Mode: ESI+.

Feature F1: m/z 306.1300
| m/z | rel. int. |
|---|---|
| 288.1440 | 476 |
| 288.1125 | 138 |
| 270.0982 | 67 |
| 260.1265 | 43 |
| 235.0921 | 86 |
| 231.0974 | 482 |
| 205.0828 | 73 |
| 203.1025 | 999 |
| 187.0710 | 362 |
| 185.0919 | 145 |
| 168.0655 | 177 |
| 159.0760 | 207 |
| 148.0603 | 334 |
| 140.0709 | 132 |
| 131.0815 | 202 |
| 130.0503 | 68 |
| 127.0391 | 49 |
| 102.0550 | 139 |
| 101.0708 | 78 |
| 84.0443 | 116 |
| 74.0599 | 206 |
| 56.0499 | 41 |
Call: Ion C11H20N3O7+, likely [M+H]+ of C11H19N3O7; structure open. Retention time: 150 s.
Ranked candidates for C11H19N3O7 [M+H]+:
Thr-Glu-Gly, CC(O)C(N)C(=O)NC(CCC(=O)O)C(=O)NCC(=O)O 40%
not listed 60%

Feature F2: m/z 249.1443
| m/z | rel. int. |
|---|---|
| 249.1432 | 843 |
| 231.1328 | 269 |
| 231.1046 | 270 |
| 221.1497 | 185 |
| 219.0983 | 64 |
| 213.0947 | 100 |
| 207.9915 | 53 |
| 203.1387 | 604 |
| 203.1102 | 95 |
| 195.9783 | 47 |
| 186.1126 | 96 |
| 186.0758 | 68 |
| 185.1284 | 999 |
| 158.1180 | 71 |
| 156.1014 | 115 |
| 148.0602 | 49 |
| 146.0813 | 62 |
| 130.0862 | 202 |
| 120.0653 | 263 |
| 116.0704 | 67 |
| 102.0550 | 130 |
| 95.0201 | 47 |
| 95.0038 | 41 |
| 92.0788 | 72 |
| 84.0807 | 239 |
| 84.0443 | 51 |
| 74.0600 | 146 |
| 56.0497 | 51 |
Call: Ion C10H21N2O5+, likely [M+H]+ of C10H20N2O5; structure open. Class: Carboxylic acids and derivatives. Retention time: 152 s.

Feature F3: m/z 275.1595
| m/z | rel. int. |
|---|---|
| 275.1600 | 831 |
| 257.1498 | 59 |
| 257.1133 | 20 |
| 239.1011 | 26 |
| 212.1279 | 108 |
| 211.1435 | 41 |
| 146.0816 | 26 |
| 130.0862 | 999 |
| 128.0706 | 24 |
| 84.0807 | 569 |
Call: Ion C12H23N2O5+, likely [M+H]+ of C12H22N2O5; structure open. Class: Carboxylic acids and derivatives. Retention time: 152 s.

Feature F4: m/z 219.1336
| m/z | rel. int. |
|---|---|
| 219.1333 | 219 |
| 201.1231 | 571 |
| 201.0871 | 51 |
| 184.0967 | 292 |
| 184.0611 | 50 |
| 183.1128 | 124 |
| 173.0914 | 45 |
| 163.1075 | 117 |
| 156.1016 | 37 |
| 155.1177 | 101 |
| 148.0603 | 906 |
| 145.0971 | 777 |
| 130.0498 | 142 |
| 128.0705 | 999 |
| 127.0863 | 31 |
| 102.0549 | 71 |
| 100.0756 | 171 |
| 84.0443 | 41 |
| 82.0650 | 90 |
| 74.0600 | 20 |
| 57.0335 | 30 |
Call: Peaks explained: 201.1231 C9H17N2O3+, 148.0603 C5H10NO4+, 145.0971 C6H13N2O2+, 128.0705 C6H10NO2+. Ion C9H19N2O4+, likely [M+H]+ of C9H18N2O4; structure open. Retention time: 154 s.

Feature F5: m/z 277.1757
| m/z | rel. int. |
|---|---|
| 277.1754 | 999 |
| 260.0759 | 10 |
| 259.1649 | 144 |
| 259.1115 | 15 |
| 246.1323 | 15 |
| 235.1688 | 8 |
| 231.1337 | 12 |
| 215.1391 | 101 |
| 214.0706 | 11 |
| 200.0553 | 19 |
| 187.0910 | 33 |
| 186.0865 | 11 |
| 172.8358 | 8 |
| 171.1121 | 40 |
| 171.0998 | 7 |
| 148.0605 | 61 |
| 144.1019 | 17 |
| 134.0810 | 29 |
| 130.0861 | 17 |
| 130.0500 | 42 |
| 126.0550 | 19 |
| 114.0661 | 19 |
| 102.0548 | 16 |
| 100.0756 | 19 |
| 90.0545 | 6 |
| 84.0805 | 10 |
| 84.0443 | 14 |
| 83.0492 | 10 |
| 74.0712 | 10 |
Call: Ion C12H25N2O5+, likely [M+H]+ of C12H24N2O5; structure open. Retention time: 157 s.

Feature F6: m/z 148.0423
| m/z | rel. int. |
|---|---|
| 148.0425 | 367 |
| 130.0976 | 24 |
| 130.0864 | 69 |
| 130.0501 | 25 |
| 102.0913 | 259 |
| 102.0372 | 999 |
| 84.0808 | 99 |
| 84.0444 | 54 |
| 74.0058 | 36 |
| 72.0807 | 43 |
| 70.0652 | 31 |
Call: Main product ions: 102.0372 C4H8NS+, 84.0808 C5H10N+. Ion C5H10NO2S+, likely [M+H]+ of C5H9NO2S; structure open. Retention time: 158 s.
Ranked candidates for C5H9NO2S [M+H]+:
thiomorpholine-3-carboxylic acid, O=C(O)C1CSCCN1 7%
1,3-thiazinane-4-carboxylic acid, O=C(O)C1CCSCN1 4%
not listed 89%

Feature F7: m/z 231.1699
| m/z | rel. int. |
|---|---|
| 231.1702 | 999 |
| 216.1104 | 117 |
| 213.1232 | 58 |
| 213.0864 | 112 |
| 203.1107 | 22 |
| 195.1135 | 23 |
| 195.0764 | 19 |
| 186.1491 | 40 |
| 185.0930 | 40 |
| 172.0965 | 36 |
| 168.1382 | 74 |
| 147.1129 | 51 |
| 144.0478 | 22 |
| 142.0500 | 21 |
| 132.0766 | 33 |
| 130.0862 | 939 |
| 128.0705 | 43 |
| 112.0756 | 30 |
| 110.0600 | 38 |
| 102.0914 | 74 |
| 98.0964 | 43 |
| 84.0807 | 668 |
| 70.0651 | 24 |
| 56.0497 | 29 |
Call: Peaks explained: 168.1382 C10H18NO+, 130.0862 C6H12NO2+, 84.0807 C5H10N+. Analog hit: N-Methyllysine | CNCCCCC(N)C(=O)O | [M+H]+ | delta +70.0419 | +C4H6O. Formula C11H22N2O3, [M+H]+. The scaffold is a hypothesis. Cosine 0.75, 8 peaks. Retention time: 158 s.

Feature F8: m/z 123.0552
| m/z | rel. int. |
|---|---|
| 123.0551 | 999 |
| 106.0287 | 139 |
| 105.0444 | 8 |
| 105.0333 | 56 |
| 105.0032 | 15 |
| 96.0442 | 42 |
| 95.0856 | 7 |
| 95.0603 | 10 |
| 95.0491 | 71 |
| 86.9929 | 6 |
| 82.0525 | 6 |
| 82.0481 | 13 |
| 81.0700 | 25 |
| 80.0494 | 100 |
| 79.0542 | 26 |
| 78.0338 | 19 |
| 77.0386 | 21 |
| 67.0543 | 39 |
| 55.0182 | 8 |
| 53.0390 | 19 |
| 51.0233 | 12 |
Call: Peaks explained: 106.0287 C6H4NO+, 80.0494 C5H6N+. Ion C6H7N2O+, likely [M+H]+ of C6H6N2O; structure open. Retention time: 159 s.
Ranked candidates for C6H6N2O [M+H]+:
Nicotinamide, NC(=O)c1cccnc1 41%
2-amino-4-iminocyclohexa-2,5-dien-1-one, N=C1C=CC(=O)C(N)=C1 9%
3-amino-4-iminocyclohexa-2,5-dien-1-one, N=C1C=CC(=O)C=C1N 7%
Isonicotinamide, NC(=O)c1ccncc1 6%
not listed 37%

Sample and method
Sample origin: Homo sapiens
Extract: wet
Method: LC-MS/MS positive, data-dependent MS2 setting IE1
Treatment: omnivore diet
Material: stool
Title: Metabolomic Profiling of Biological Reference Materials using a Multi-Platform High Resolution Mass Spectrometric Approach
